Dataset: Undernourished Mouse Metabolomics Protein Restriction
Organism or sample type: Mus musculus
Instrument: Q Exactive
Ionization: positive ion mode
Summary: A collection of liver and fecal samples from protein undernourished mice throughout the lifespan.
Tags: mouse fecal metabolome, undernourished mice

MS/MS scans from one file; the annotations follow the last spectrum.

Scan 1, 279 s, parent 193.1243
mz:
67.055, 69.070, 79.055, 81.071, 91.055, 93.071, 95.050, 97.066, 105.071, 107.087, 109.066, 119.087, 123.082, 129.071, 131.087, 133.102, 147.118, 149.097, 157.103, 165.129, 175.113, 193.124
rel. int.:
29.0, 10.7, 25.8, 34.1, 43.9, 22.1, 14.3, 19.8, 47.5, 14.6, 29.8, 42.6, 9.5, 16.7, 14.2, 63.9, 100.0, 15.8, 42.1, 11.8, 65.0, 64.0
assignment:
C5H7+, C5H9+, C6H7+, C6H9+, C7H7+, C7H9+, C6H7O+ (loss of C6H10O), C6H9O+ (loss of C6H8O), C8H9+ (loss of C4H8O2), C8H11+ (loss of C4H6O2), C7H9O+ (loss of C5H8O), C9H11+ (loss of C3H6O2), C8H11O+ (loss of C4H6O), C10H9+ (loss of C2H8O2), C10H11+ (loss of C2H6O2), C10H13+ (loss of C2H4O2), C11H15+ (loss of CH2O2), C10H13O+ (loss of C2H4O), C12H13+ (loss of 2 H2O), C11H17O+ (loss of CO), C12H15O+ (loss of H2O), C12H17O2+ precursor
Scan 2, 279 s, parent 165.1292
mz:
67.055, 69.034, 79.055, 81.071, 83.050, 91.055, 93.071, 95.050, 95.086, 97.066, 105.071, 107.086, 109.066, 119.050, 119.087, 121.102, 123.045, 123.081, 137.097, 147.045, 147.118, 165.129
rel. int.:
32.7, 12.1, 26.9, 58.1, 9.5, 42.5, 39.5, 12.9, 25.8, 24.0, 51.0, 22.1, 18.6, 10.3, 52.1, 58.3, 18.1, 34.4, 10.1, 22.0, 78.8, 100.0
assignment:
C5H7+ (loss of C6H10O), C4H5O+ (loss of C7H12), C6H7+ (loss of C5H10O), C6H9+ (loss of C5H8O), C5H7O+ (loss of C6H10), C7H7+ (loss of C4H10O), C7H9+ (loss of C4H8O), C6H7O+ (loss of C5H10), C7H11+ (loss of C4H6O), C6H9O+ (loss of C5H8), C8H9+ (loss of C3H8O), C8H11+ (loss of C3H6O), C7H9O+ (loss of C4H8), -, C9H11+ (loss of C2H6O), C9H13+ (loss of C2H4O), -, C8H11O+ (loss of C3H6), C9H13O+ (loss of C2H4), -, C11H15+ (loss of H2O), C11H17O+ precursor
Scan 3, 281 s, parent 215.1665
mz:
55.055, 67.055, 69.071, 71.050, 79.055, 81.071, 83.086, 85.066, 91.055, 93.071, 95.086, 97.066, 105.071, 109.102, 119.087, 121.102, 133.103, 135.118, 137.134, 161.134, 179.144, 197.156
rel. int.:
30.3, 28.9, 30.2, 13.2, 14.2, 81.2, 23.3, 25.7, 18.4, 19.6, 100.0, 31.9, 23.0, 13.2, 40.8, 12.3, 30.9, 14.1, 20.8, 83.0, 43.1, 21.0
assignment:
C4H7+, C5H7+, C5H9+, C4H7O+, C6H7+, C6H9+, C6H11+, C5H9O+, C7H7+, C7H9+, C7H11+, C6H9O+, C8H9+, C8H13+, C9H11+ (loss of C3H12O3), C9H13+ (loss of C3H10O3), C10H13+ (loss of C2H10O3), C10H15+ (loss of C2H8O3), C10H17+ (loss of C2H6O3), C12H17+ (loss of 3 H2O), C12H19O+ (loss of 2 H2O), C12H21O2+ (loss of H2O)
Scan 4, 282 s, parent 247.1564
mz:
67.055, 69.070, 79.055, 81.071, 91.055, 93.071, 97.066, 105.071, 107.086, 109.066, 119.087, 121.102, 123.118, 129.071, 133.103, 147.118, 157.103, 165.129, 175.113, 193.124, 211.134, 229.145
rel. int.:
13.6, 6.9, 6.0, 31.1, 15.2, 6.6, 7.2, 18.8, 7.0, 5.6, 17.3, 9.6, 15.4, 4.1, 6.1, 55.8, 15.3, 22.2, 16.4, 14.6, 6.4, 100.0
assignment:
C5H7+, C5H9+, C6H7+, C6H9+, C7H7+, C7H9+, C6H9O+, C8H9+, C8H11+, C7H9O+, C9H11+, C9H13+, C9H15+, C10H9+, C10H13+, C11H15+, C12H13+ (loss of H10O5), C11H17O+ (loss of CH6O4), C12H15O+ (loss of H8O4), C12H17O2+ (loss of 3 H2O), C12H19O3+ (loss of 2 H2O), C12H21O4+ (loss of H2O)
Scan 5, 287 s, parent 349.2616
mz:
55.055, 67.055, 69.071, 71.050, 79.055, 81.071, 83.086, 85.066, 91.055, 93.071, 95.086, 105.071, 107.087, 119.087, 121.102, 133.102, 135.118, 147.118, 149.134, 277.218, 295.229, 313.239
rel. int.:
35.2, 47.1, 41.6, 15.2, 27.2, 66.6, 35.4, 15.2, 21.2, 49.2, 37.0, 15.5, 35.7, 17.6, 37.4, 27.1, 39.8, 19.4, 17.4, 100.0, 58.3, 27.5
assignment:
C4H7+, C5H7+, C5H9+, C4H7O+, C6H7+, C6H9+, C6H11+, C5H9O+, C7H7+, C7H9+, C7H11+, C8H9+, C8H11+, C9H11+, C9H13+, C10H13+, C10H15+, C11H15+, C11H17+, C18H29O2+ (loss of H8O4), C18H31O3+ (loss of 3 H2O), C18H33O4+ (loss of 2 H2O)
Scan 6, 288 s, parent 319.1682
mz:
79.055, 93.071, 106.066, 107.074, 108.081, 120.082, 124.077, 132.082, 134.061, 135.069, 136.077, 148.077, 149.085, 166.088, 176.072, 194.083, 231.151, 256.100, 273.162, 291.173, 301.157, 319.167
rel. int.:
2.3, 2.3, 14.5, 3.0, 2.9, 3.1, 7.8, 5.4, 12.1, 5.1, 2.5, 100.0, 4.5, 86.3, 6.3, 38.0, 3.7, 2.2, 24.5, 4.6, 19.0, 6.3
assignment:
-, -, C7H8N+, -, -, -, C7H10NO+, C9H10N+, C8H8NO+, -, -, C9H10NO+, -, C9H12NO2+, C10H10NO2+, C10H12NO3+, -, -, C16H21N2O2+ (loss of CH2O2), C16H23N2O3+ (loss of CO), C17H21N2O3+ (loss of H2O), C17H23N2O4+ precursor
Scan 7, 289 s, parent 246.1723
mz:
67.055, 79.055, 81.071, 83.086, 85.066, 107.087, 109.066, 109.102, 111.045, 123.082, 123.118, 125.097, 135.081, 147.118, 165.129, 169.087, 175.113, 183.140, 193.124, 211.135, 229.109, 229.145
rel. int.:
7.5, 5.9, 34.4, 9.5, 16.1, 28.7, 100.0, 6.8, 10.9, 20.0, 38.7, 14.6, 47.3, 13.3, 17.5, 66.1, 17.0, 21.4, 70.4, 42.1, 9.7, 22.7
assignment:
C5H7+, C6H7+, C6H9+, C6H11+, C5H9O+, C8H11+, C7H9O+, C8H13+, C6H7O2+, C8H11O+, C9H15+, C8H13O+, C9H11O+, C11H15+ (loss of CH9NO4), C11H17O+ (loss of CH7NO3), C9H13O3+ (loss of C3H11NO), C12H15O+ (loss of H9NO3), C11H19O2+ (loss of CH5NO2), C12H17O2+ (loss of 2 H2O + NH3), C12H19O3+ (loss of H2O + NH3), -, C12H21O4+ (loss of NH3)
Scan 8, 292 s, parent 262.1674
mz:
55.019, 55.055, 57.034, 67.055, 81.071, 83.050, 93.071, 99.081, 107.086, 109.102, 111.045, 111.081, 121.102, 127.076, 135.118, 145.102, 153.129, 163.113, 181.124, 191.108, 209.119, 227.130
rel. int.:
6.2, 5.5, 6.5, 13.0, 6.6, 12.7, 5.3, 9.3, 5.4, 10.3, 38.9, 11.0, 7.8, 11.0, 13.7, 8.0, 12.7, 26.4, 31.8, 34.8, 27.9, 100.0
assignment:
-, -, -, -, -, C5H7O+, C7H9+, -, C8H11+, C8H13+, C6H7O2+, C7H11O+, C9H13+, -, C10H15+, C11H13+, C10H17O+, C11H15O+ (loss of CH9NO4), C11H17O2+ (loss of CH7NO3), C12H15O2+ (loss of H9NO3), C12H17O3+ (loss of 2 H2O + NH3), C12H19O4+ (loss of H2O + NH3)
Scan 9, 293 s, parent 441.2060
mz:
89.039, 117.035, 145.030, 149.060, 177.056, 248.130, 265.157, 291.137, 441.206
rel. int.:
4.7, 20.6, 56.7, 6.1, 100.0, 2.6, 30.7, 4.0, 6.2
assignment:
-, C8H5O+, C9H5O2+, C9H9O2+, C10H9O3+, C14H18NO3+, C14H21N2O3+, -, C24H29N2O6+ precursor
Scan 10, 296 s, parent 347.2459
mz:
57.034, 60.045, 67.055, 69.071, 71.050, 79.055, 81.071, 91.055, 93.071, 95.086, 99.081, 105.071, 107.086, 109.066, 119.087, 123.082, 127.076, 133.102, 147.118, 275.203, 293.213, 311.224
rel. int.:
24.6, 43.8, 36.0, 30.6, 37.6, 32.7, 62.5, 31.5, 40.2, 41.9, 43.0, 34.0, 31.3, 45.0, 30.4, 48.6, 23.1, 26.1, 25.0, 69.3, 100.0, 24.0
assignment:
C3H5O+, -, C5H7+, C5H9+, C4H7O+, C6H7+, C6H9+, C7H7+, C7H9+, C7H11+, C6H11O+, C8H9+, C8H11+, C7H9O+, C9H11+, C8H11O+, C7H11O2+, C10H13+, C11H15+, C18H27O2+ (loss of H8O4), C18H29O3+ (loss of 3 H2O), C18H31O4+ (loss of 2 H2O)
Scan 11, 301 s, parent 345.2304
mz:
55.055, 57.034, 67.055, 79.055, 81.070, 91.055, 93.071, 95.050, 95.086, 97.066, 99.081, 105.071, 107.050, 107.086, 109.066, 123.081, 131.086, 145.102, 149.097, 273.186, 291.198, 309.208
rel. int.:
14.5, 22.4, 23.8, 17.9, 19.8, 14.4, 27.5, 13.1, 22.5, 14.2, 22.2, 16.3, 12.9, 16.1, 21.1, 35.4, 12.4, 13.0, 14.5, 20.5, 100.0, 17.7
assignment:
C4H7+, C3H5O+, C5H7+, C6H7+, C6H9+, C7H7+, C7H9+, C6H7O+, C7H11+, C6H9O+, C6H11O+, C8H9+, C7H7O+, C8H11+, C7H9O+, C8H11O+, C10H11+, C11H13+, C10H13O+, C18H25O2+ (loss of H8O4), C18H27O3+ (loss of 3 H2O), C18H29O4+ (loss of 2 H2O)
Scan 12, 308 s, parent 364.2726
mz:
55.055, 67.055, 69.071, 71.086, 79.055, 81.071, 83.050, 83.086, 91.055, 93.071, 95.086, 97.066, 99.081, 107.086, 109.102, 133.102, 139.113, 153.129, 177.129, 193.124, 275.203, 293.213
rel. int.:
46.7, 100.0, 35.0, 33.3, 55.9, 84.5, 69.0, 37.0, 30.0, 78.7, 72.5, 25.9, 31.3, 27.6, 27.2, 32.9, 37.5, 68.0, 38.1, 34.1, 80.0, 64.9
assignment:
C4H7+, C5H7+, C5H9+, C5H11+, C6H7+, C6H9+, C5H7O+, C6H11+, C7H7+, C7H9+, C7H11+, C6H9O+, C6H11O+, C8H11+, C8H13+, C10H13+, C9H15O+, C10H17O+, C12H17O+, C12H17O2+, C18H27O2+ (loss of H11NO4), C18H29O3+ (loss of H9NO3)
Scan 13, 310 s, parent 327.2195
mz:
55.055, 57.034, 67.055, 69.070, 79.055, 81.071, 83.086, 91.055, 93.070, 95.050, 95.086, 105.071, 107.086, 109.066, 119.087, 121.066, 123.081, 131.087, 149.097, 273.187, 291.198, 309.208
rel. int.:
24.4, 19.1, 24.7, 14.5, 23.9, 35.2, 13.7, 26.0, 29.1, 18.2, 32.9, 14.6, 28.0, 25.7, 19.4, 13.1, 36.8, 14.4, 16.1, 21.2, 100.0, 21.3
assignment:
C4H7+, -, C5H7+, C5H9+, C6H7+, C6H9+, C6H11+, C7H7+, C7H9+, C6H7O+, C7H11+, C8H9+, C8H11+, C7H9O+, C9H11+, C8H9O+, C8H11O+, C10H11+, C10H13O+, C18H25O2+ (loss of 3 H2O), C18H27O3+ (loss of 2 H2O), C18H29O4+ (loss of H2O)
Scan 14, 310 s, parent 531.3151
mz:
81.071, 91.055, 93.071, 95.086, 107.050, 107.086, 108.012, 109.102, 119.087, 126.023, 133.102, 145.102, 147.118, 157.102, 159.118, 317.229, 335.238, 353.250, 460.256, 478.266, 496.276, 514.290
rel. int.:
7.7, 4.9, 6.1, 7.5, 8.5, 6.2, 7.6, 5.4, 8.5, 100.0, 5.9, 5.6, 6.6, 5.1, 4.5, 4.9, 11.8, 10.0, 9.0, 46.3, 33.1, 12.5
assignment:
C6H9+, C7H7+, C7H9+, C7H11+, -, C8H11+, C2H6NO2S+, C8H13+, C9H11+, C2H8NO3S+, C10H13+, C11H13+, C11H15+, C12H13+, C12H15+, -, -, -, C26H38NO4S+ (loss of H9NO3), C26H40NO5S+ (loss of 2 H2O + NH3), C26H42NO6S+ (loss of H2O + NH3), C26H44NO7S+ (loss of NH3)
Scan 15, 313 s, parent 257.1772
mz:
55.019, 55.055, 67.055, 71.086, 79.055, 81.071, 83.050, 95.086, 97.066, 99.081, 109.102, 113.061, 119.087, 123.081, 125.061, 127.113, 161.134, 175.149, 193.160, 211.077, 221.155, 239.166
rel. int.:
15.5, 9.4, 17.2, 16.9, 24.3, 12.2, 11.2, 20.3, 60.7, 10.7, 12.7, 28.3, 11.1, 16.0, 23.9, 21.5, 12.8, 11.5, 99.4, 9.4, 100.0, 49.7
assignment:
C3H3O+, C4H7+, C5H7+, C5H11+, C6H7+, C6H9+, C5H7O+, C7H11+, C6H9O+, C6H11O+, C8H13+, C6H9O2+, C9H11+, C8H11O+, C7H9O2+, C8H15O+, C12H17+ (loss of C2H8O4), C13H19+ (loss of CH6O4), C13H21O+ (loss of CH2O2 + H2O), -, C14H21O2+ (loss of 2 H2O), C14H23O3+ (loss of H2O)
Scan 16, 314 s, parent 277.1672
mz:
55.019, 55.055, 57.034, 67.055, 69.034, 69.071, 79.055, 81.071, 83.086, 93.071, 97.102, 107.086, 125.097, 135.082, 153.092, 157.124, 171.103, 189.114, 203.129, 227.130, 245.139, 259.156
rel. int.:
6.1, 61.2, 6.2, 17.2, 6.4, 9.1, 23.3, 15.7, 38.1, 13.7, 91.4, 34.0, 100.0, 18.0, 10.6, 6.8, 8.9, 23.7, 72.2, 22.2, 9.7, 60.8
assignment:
C3H3O+, C4H7+, C3H5O+, C5H7+, C4H5O+, C5H9+, C6H7+, C6H9+, C6H11+, C7H9+, C7H13+, C8H11+, C8H13O+, C9H11O+, -, C9H17O2+, C9H15O3+, C9H17O4+ (loss of C4H8O2), -, -, -, C13H23O5+ (loss of H2O)
Scan 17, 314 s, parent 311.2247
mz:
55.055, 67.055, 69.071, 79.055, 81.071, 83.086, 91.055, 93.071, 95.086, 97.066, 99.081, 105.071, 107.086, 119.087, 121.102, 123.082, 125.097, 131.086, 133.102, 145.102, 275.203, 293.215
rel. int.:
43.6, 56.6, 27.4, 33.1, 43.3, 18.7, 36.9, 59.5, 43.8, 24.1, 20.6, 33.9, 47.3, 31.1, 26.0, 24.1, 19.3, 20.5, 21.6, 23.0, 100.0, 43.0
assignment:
C4H7+, C5H7+, C5H9+, C6H7+, C6H9+, C6H11+, C7H7+, C7H9+, C7H11+, C6H9O+, C6H11O+, C8H9+, C8H11+, C9H11+, C9H13+, C8H11O+, C8H13O+, C10H11+, C10H13+, C11H13+, C18H27O2+ (loss of 2 H2O), C18H29O3+ (loss of H2O)
Scan 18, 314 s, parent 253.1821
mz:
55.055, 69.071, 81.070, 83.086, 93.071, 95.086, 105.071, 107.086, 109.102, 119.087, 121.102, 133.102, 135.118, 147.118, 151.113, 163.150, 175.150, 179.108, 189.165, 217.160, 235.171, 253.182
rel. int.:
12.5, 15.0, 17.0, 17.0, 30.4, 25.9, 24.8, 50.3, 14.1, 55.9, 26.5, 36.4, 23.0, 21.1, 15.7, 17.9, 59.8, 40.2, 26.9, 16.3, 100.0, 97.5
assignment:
C4H7+, C5H9+, C6H9+, C6H11+, C7H9+, C7H11+, C8H9+, C8H11+, C8H13+, C9H11+, C9H13+, C10H13+, C10H15+, C11H15+, C10H15O+, C12H19+ (loss of C3H6O3), C13H19+ (loss of C2H6O3), C11H15O2+ (loss of C4H10O), C14H21+ (loss of CH2O2 + H2O), C15H21O+ (loss of 2 H2O), C15H23O2+ (loss of H2O), C15H25O3+ precursor
Scan 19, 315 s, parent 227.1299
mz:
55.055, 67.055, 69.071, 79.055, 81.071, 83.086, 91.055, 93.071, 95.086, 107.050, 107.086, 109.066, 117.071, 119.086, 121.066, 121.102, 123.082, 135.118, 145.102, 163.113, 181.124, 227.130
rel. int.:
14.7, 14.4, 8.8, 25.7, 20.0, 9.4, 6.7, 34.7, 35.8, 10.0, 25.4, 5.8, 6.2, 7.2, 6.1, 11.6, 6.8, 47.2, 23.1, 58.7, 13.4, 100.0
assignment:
C4H7+, C5H7+, C5H9+, C6H7+, C6H9+, C6H11+, C7H7+, C7H9+, C7H11+, C7H7O+, C8H11+, C7H9O+, C9H9+, C9H11+, C8H9O+, C9H13+, C8H11O+, C10H15+ (loss of C2H4O4), C11H13+ (loss of CH6O4), C11H15O+ (loss of CH2O2 + H2O), C11H17O2+ (loss of CH2O2), C12H19O4+ precursor
Scan 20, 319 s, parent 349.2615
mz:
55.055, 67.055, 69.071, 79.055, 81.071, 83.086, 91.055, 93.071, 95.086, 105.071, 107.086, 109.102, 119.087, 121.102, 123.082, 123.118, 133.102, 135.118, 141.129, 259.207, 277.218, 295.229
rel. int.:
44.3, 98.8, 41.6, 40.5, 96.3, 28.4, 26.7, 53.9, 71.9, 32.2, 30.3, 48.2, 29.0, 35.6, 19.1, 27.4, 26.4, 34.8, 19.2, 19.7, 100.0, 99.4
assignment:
C4H7+, C5H7+, C5H9+, C6H7+, C6H9+, C6H11+, C7H7+, C7H9+, C7H11+, C8H9+, C8H11+, C8H13+, C9H11+, C9H13+, -, C9H15+, -, C10H15+, -, -, -, C18H31O3+ (loss of 3 H2O)

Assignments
1 (193.1243): Ion formula C12H17O2+; adduct and structure open. May be an in-source fragment.
2 (165.1292): Ion formula C11H17O+; adduct and structure open.
3 (215.1665): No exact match. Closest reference: 12-Hydroxy lauric acid, O=C(O)CCCCCCCCCCCO ([M+H]+ 217.1798), shifted by -2.0157 (-H2). So [M+H]+ of C12H22O3. Probably two fewer hydrogens (one more ring or double bond); the site is not known. The formula is firmer than the structure.
4 (247.1564): C12H23O5+; most likely C12H22O5 as [M+H]+. No structure assigned.
Chance of each structure for C12H22O5 [M+H]+: 3-hydroxydodecanedioic acid, O=C(O)CCCCCCCCC(O)CC(=O)O: 0.43; 6-hydroxydodecanedioic acid, O=C(O)CCCCCC(O)CCCCC(=O)O: 0.08; 5-hydroxydodecanedioic acid, O=C(O)CCCCCCC(O)CCCC(=O)O: 0.05; something else: 0.44
5 (349.2616): Best formula C18H36O6 as [M+H]+; not identified further.
6 (319.1682): C17H23N2O4+; most likely C17H22N2O4 as [M+H]+. No structure assigned.
7 (246.1723): Ion formula C12H24NO4+; adduct and structure open. This ion alone may not settle the call.
8 (262.1674): [M+NH4]+ of C12H20O5. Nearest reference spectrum 4-Oxododecanedioic acid, O=C(O)CCCCCCCC(=O)CCC(=O)O; the fit is partial, so an isomer is as likely. In shorthand, FA 12:2;O3. Class: Keto acids and derivatives.
9 (441.2060): [M+H]+ of C24H28N2O6. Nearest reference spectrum Diferuloyl putrescine, C(=CC(=O)NCCCCNC(=O)C=Cc1ccc(O)c(OC)c1)c1ccc(O)c(OC)c1; the fit is partial, so an isomer is as likely. Belongs to Phenols.
10 (347.2459): C18H35O6+; most likely C18H34O6 as [M+H]+. No structure assigned. Likely class: Fatty Acyls.
11 (345.2304): C18H33O6+; most likely C18H32O6 as [M+H]+. No structure assigned.
Chance of each structure for C18H32O6 [M+H]+: delta14-10-PhytoF, CCC(O)C=CC1OC(C(O)CCCCCCCC(=O)O)CC1O: 0.07; FA 18:2+4O, CCC(O)C1CC(O)C(C=CC(O)CCCCCCCC(=O)O)O1: 0.06; delta10-13-PhytoF, CCC1OC(C(O)C=CC(O)CCCCCCCC(=O)O)CC1O: 0.04; delta14-9-PhytoF, CCC(O)C=CC(O)C1CC(O)C(CCCCCCCC(=O)O)O1: 0.04; something else: 0.79
12 (364.2726): Ion formula C18H38NO6+; adduct and structure open. This ion alone may not settle the call.
13 (327.2195): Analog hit: FA 18:2;O3 | [M+H-H2O]+ | delta +15.9949 | +O. That gives C18H31O5+. The link is tentative.
14 (531.3151): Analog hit: a known compound | CC(CCC(=O)O)C1CCC2C3C(O)CC4CC(NCCS(=O)(=O)O)CCC4(C)C3CC(O)C12C | [M+NH4]+ | delta -2.0157 | -H2. That gives C26H43NO7S ([M+NH4]+). The link is tentative.
15 (257.1772): C14H25O4+; most likely C14H24O4 as [M+H]+. No structure assigned.
16 (277.1672): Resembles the [M+H]+ spectrum of Azelaic acid (O=C(O)CCCCCCCC(=O)O, m/z 189.1121); the precursor differs by +C4H8O2. Likely C13H24O6, observed as [M+H]+. Treat the relationship as a lead only.
17 (311.2247): Ion formula C18H31O4+; adduct and structure open. Likely class: Fatty Acyls.
18 (253.1821): C15H25O3+; most likely C15H24O3 as [M+H]+. No structure assigned.
19 (227.1299): C12H19O4+; most likely C12H18O4 as [M+H]+. No structure assigned.
20 (349.2615): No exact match. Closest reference: FA 18:1;O2 ([M+H]+ 315.2530), shifted by +34.0055 (+H2O2). Formula C18H36O6, [M+H]+. The scaffold is a hypothesis.
